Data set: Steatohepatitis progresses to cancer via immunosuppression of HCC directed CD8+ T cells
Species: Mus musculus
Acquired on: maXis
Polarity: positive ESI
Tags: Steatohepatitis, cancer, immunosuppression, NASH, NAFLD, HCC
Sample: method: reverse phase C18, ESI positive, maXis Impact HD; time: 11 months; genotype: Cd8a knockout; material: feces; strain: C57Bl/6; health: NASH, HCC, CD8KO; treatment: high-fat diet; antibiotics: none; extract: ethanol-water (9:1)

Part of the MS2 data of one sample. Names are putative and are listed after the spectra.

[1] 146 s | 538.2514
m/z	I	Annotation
86.096	10	C5H12N+
88.037	5
110.070	2	C5H8N3+
120.081	50	C8H10N+
121.087	8
129.102	3	C6H13N2O+
132.087	2
177.104	14
183.116	5	C14H15+
201.127	14	C14H17O+
205.099	11
219.136	3
229.119	5	C10H17N2O4+
248.141	4
281.087	3
287.142	3
320.125	43	C15H18N3O5+
321.129	8
371.177	3
373.177	3	C20H25N2O5+ (C4H11N3O4 lost)
389.115	2
391.175	3
405.216	10
406.223	3
412.193	3	C20H30NO8+ (C4H6N4O lost)
421.889	3
426.514	3
427.891	3
433.209	25	C21H29N4O6+ (C3H7NO3 lost)
434.211	6
507.501	4
520.242	3	C24H34N5O8+ (H2O lost)
535.247	3
535.746	3
536.710	3
538.251	100	C24H36N5O9+ precursor
[2] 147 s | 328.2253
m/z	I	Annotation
86.097	45	C5H12N+
97.071	5
100.070	4
116.071	31	C5H10NO2+
126.052	4
130.087	5	C6H12NO2+ (C10H18N2O2 lost)
132.082	6	C9H10N+ (C7H20N2O4 lost)
135.121	4
136.075	7	C8H10NO+ (C8H20N2O3 lost)
143.123	5
171.151	48
183.146	5
185.165	16	C10H21N2O+ (C6H9NO3 lost)
185.234	4
195.152	7
196.062	4
196.133	11	C11H18NO2+ (C5H12N2O2 lost)
199.145	100	C10H19N2O2+ (C6H11NO2 lost)
200.150	11
209.142	6
213.162	71
229.154	23	C11H21N2O3+ (C5H9NO lost)
231.173	20
245.078	4
247.241	5
265.254	9
279.238	5
311.204	13
311.299	14
313.282	5
319.716	5
322.845	5
326.136	5
326.209	9
326.705	6
328.224	31	C16H30N3O4+ precursor
[3] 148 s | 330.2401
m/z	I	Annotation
86.096	10	C5H12N+
116.068	4
116.084	2
123.118	3
129.103	3
132.105	8
135.120	3
149.132	3
171.150	42	C9H19N2O+ (C7H13NO3 lost)
172.113	2
172.157	8
173.130	5	C8H17N2O2+ (C8H15NO2 lost)
185.168	7
197.141	2
199.146	100	C15H19+ (CH13N3O4 lost)
200.148	11
201.126	5	C14H17O+ (C2H15N3O3 lost)
208.098	3
212.136	3
213.160	34	C11H21N2O2+ (C5H11NO2 lost)
214.166	9
215.148	3
223.247	5
229.158	12
231.172	18	C11H23N2O3+ (C5H9NO lost)
247.244	7
249.076	3
265.253	3
307.179	3
311.297	14
312.231	2
312.303	3
320.679	3
328.184	6
328.222	24
330.241	27	C16H32N3O4+ precursor
[4] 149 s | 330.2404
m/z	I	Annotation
86.095	15	C5H12N+
97.065	3
102.054	3
116.066	4
120.082	3
126.094	2
129.107	2
132.105	4
171.152	58
172.157	6
173.090	2
173.131	11	C13H17+ (C3H15N3O4 lost)
174.132	4
185.166	16	C10H21N2O+ (C6H11NO3 lost)
188.075	3
196.134	4	C11H18NO2+ (C5H14N2O2 lost)
199.076	3
199.146	100
200.150	18
201.127	12	C14H17O+ (C2H15N3O3 lost)
213.160	25	C11H21N2O2+ (C5H11NO2 lost)
214.162	3
217.160	2
229.153	6	C11H21N2O3+ (C5H11NO lost)
231.175	11
232.176	3
251.132	2
265.250	2
267.146	3
311.295	13
312.229	2
312.300	6
315.187	2
328.161	2
328.225	28
330.240	29	C16H32N3O4+ precursor
[5] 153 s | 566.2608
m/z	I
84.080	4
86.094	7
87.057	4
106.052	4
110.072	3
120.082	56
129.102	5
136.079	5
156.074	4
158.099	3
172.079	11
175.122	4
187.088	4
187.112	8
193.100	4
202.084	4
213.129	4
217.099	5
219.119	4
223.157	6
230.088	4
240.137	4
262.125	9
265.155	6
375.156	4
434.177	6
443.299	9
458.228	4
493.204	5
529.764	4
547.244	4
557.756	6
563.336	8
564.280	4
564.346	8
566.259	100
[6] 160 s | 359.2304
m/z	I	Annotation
86.097	29	C5H12N+
100.077	9	C5H10NO+
116.072	25	C5H10NO2+
120.082	76	C8H10N+
132.101	17	C6H14NO2+
141.102	8	C7H13N2O+
143.123	8
157.103	7
157.138	6
163.087	7	C9H11N2O+ (C7H20N2O4 lost)
175.113	9	C12H15O+ (C4H16N4O4 lost)
183.152	9
200.140	26	C9H18N3O2+ (C7H13NO3 lost)
201.128	24	C14H17O+ (C2H14N4O4 lost)
202.123	8	C13H16NO+ (C3H15N3O4 lost)
211.188	10
213.166	12
215.117	7	C13H15N2O+ (C3H16N2O4 lost)
219.153	9
228.134	36	C10H18N3O3+ (C6H13NO2 lost)
229.121	30
230.119	18	C14H16NO2+ (C2H15N3O3 lost)
231.118	8
232.122	18
243.147	7
247.144	100	C14H19N2O2+ (C2H12N2O3 lost)
263.141	50	C14H19N2O3+ (C2H12N2O2 lost)
276.078	7
325.182	8
330.039	7
340.179	10
342.197	9
343.229	9
345.181	9
357.248	11
359.231	7	C16H31N4O5+ precursor
[7] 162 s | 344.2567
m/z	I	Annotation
81.069	6	C6H9+
86.097	72	C5H12N+
87.098	13
99.057	6	C4H7N2O+
120.081	11	C8H10N+
124.080	6
128.110	7
129.101	8	C6H13N2O+
132.104	28
169.137	8
183.145	17
185.136	7
185.166	67	C10H21N2O+ (C7H13NO3 lost)
187.113	8	C13H15O+ (C4H19N3O3 lost)
199.117	10
199.182	31	C11H23N2O+ (C6H11NO3 lost)
211.153	18
211.997	6
212.144	8	C15H18N+ (C2H16N2O4 lost)
213.161	100	C11H21N2O2+ (C6H13NO2 lost)
214.158	17	C15H20N+ (C2H14N2O4 lost)
215.140	42	C10H19N2O3+ (C7H15NO lost)
227.179	41
228.175	14	C16H22N+ (CH12N2O4 lost)
229.158	39	C16H21O+ (CH13N3O3 lost)
230.161	8
231.174	19	C16H23O+ (CH11N3O3 lost)
245.187	10	C12H25N2O3+ (C5H9NO lost)
253.205	8
256.827	7
262.232	7
276.841	7
307.145	6
342.181	9
342.239	86
344.258	58	C17H34N3O4+ precursor
[8] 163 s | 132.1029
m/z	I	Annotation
86.071	5
86.096	100	C5H12N+ (CH2O2 lost)
87.099	9
109.035	13
113.959	7
129.032	8
132.103	66	C6H14NO2+ precursor
[9] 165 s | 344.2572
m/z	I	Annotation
86.096	64	C5H12N+
115.092	7
116.077	8
123.117	10	C9H15+
129.105	8
130.042	6
131.066	6
132.099	7
182.086	7
183.155	9
185.166	50	C10H21N2O+ (C7H13NO3 lost)
199.180	22	C11H23N2O+ (C6H11NO3 lost)
204.065	15
213.105	7
213.163	100	C16H21+ (CH13N3O4 lost)
214.162	14
215.143	18	C15H19O+ (C2H15N3O3 lost)
227.100	8
227.176	12	C12H23N2O2+ (C5H11NO2 lost)
228.178	10
229.154	30	C11H21N2O3+ (C6H13NO lost)
230.155	13
231.172	14
235.111	8
258.113	6
261.156	10
271.187	6
293.079	8
293.704	7
306.220	9
307.131	12
325.142	7
327.172	7
329.217	13
332.320	7
342.244	78
[10] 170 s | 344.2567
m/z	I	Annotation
86.097	63	C5H12N+
87.100	4
116.072	8	C5H10NO2+
132.103	5	C6H14NO2+
156.080	5	C11H10N+ (C6H24N2O4 lost)
183.119	3
185.166	43	C10H21N2O+ (C7H13NO3 lost)
186.176	6
187.145	3
196.064	3
199.183	56	C11H23N2O+ (C6H11NO3 lost)
200.188	5
207.094	3
211.107	3
213.115	3
213.162	77	C16H21+ (CH13N3O4 lost)
214.165	6
215.174	3
217.125	3
227.177	100	C12H23N2O2+ (C5H11NO2 lost)
228.179	14
229.177	4
231.172	19
245.186	8	C12H25N2O3+ (C5H9NO lost)
247.110	3
253.140	4
261.141	4
299.248	4
326.244	3
329.161	6
329.202	3
342.106	4
342.156	4
342.180	3
342.236	14
344.255	54	C17H34N3O4+ precursor
[11] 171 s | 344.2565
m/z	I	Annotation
84.046	7
86.097	68	C5H12N+
87.100	11
116.069	3
118.089	6
120.079	4
133.107	3
147.109	3
156.081	4	C11H10N+ (C6H24N2O4 lost)
173.128	3
185.168	32
186.166	5
199.068	3
199.145	4	C10H19N2O2+ (C7H15NO2 lost)
199.184	50
200.187	7
204.121	3
211.140	3
211.153	3
213.160	65	C11H21N2O2+ (C6H13NO2 lost)
214.168	9
227.122	4
227.178	100	C12H23N2O2+ (C5H11NO2 lost)
228.183	16
231.147	5	C14H19N2O+ (C3H15NO3 lost)
231.172	25
240.106	4
245.187	12	C12H25N2O3+ (C5H9NO lost)
255.123	4
260.115	3
282.140	4
311.197	4
326.258	3
342.188	3
342.237	5
344.256	63	C17H34N3O4+ precursor
[12] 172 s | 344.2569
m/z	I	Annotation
86.097	64	C5H12N+
87.100	4
118.089	9
120.083	6
121.102	7	C9H13+
132.103	6	C6H14NO2+
140.139	5
175.151	6
177.988	4
185.168	38
186.169	8
199.183	42	C11H23N2O+ (C6H11NO3 lost)
200.187	13
201.126	4
213.161	72	C11H21N2O2+ (C6H13NO2 lost)
214.077	5
214.165	10
227.177	100	C12H23N2O2+ (C5H11NO2 lost)
228.181	11
231.173	26	C16H23O+ (CH11N3O3 lost)
232.180	7	C14H22N3+ (C3H12O4 lost)
245.092	5
245.190	16
276.881	3
282.141	5
285.149	4
287.107	11
299.093	5
309.158	4
309.672	3
311.297	5
324.103	4
342.204	4
342.240	13
342.704	5
344.258	81	C17H34N3O4+ precursor
[13] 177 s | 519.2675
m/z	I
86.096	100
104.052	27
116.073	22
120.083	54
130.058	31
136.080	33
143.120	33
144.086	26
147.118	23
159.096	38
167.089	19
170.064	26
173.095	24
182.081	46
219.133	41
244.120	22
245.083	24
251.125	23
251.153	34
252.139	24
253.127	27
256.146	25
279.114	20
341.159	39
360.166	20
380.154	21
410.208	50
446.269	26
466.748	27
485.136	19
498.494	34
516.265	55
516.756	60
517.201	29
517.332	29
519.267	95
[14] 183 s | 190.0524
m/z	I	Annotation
97.990	4
116.049	5
144.047	30	C6H10NOS+ (CH2O2 lost)
145.048	3
162.057	62	C6H12NO2S+ (CO lost)
166.980	3
172.044	9	C7H10NO2S+ (H2O lost)
190.052	100	C7H12NO3S+ precursor
[15] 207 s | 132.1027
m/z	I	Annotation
86.096	100	C5H12N+ (CH2O2 lost)
87.100	20
117.044	5
118.988	4
121.035	6
132.103	72	C6H14NO2+ precursor
[16] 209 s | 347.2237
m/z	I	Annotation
120.084	5
123.117	6	C9H15+
129.071	6	C10H9+
131.086	5	C10H11+
137.059	5	C8H9O2+
143.089	5
145.103	15	C11H13+
147.117	10	C11H15+
149.136	5
159.117	9	C12H15+ (C9H16O4 lost)
161.134	12	C12H17+ (C9H14O4 lost)
163.078	5
164.069	9
169.102	5	C13H13+ (C8H18O4 lost)
173.135	5
191.110	7
201.130	7
203.107	10	C13H15O2+ (C8H16O2 lost)
221.123	6
223.139	8
235.133	9	C14H19O3+ (C7H12O lost)
251.182	7	C19H23+ (C2H8O4 lost)
253.196	12	C19H25+ (C2H6O4 lost)
254.206	9
265.196	12	C20H25+ (CH6O4 lost)
269.193	8
273.158	6
283.205	10	C20H27O+ (CH2O2 + H2O lost)
293.195	6
301.215	6	C20H29O2+ (CH2O2 lost)
311.202	32	C21H27O2+ (2 H2O lost)
312.206	12
329.213	100	C21H29O3+ (H2O lost)
330.215	26
345.175	5
347.221	59	C21H31O4+ precursor
[17] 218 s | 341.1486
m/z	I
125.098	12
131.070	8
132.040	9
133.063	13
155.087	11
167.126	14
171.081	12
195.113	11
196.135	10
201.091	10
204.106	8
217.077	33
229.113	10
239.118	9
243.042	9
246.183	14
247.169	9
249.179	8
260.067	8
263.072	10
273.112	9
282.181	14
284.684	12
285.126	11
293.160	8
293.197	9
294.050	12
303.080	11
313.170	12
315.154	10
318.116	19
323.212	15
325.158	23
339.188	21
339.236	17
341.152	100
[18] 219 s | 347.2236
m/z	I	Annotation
86.096	3
133.102	5	C10H13+
144.095	6
145.103	7	C11H13+
147.124	5
157.101	3
158.111	3
159.119	20
160.125	5
161.134	9	C12H17+ (C9H14O4 lost)
163.111	3
171.119	4
173.135	3
177.097	3
197.132	3
199.146	3
202.110	3
233.120	4
237.169	3
239.181	5	C18H23+ (C3H8O4 lost)
253.196	39	C19H25+ (C2H6O4 lost)
254.205	31
255.207	7
265.197	5	C20H25+ (CH6O4 lost)
271.210	26
272.212	6
273.221	4
283.211	11
299.140	4
311.207	6
329.213	100	C21H29O3+ (H2O lost)
330.216	28
331.186	4
331.214	6
345.200	4
347.222	47	C21H31O4+ precursor

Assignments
1 (538.2514): Likely formula C24H35N5O9 ([M+H]+, ion C24H36N5O9+). Class: Polypeptides.
2 (328.2253): Likely formula C16H29N3O4 ([M+H]+, ion C16H30N3O4+).
3 (330.2401): Likely formula C16H31N3O4 ([M+H]+, ion C16H32N3O4+).
4 (330.2404): Likely formula C16H31N3O4 ([M+H]+, ion C16H32N3O4+). Estimated probability 0.96.
5 (566.2608): Not annotated.
6 (359.2304): Likely formula C16H30N4O5 ([M+H]+, ion C16H31N4O5+).
7 (344.2567): Likely formula C17H33N3O4 ([M+H]+, ion C17H34N3O4+).
8 (132.1029): Ion formula C6H14NO2+; adduct and structure open. Class: Carboxylic acids and derivatives. May be an in-source fragment. Estimated probability 1.00.
9 (344.2572): Likely formula C17H33N3O4 ([M+H]+, ion C17H34N3O4+).
10 (344.2567): Likely formula C17H33N3O4 ([M+H]+, ion C17H34N3O4+). Class: Polypeptides.
11 (344.2565): Likely formula C17H33N3O4 ([M+H]+, ion C17H34N3O4+). Estimated probability 0.92.
12 (344.2569): Likely formula C17H33N3O4 ([M+H]+, ion C17H34N3O4+).
13 (519.2675): No confident match or formula.
14 (190.0524): Likely formula C7H11NO3S ([M+H]+, ion C7H12NO3S+). Class: Carboxylic acids and derivatives. Estimated probability 0.95.
Structure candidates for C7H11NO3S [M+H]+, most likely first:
CC(NC1CCSC1=O)C(=O)O, p=9%
CC1(C)SCC(C(=O)O)N1C=O, p=9%
3-[formyl(methyl)amino]thiolane-3-carboxylic acid, CN(C=O)C1(C(=O)O)CCSC1, p=5%
3-formyl-5,5-dimethyl-1,3-thiazolidine-4-carboxylic acid, CC1(C)SCN(C=O)C1C(=O)O, p=4%
6,6-dimethyl-5-oxothiomorpholine-3-carboxylic acid, CC1(C)SCC(C(=O)O)NC1=O, p=4%
not listed, p=69%
15 (132.1027): Likely formula C6H13NO2 ([M+H]+, ion C6H14NO2+). Estimated probability 0.93.
Structure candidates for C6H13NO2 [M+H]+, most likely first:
Leucine, CC(C)CC(N)C(=O)O, p=36%
not listed, p=64%
16 (347.2237): Ion formula C21H31O4+; adduct and structure open. Estimated probability 1.00.
Structure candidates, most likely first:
CC12CCC(O)CC1=CCC1C2CCC2(C)C1CC1OC12C(=O)CO as [M+H]+, p=23%
CC12CCC(O)CC1=CCC1C2CCC2(C)C3C4COC12OC3CO4 as [M+H]+, p=10%
3a,11b,21-Trihydroxy-20-oxo-5b-pregnan-18-al, CC12CCC(O)CC1CCC1C2C(O)CC2(C=O)C(C(=O)CO)CCC12 as [M+H-H2O]+, p=4%
not listed, p=63%
17 (341.1486): Unknown.
18 (347.2236): Ion formula C21H31O4+; adduct and structure open. Class: Steroids and steroid derivatives. Estimated probability 1.00.
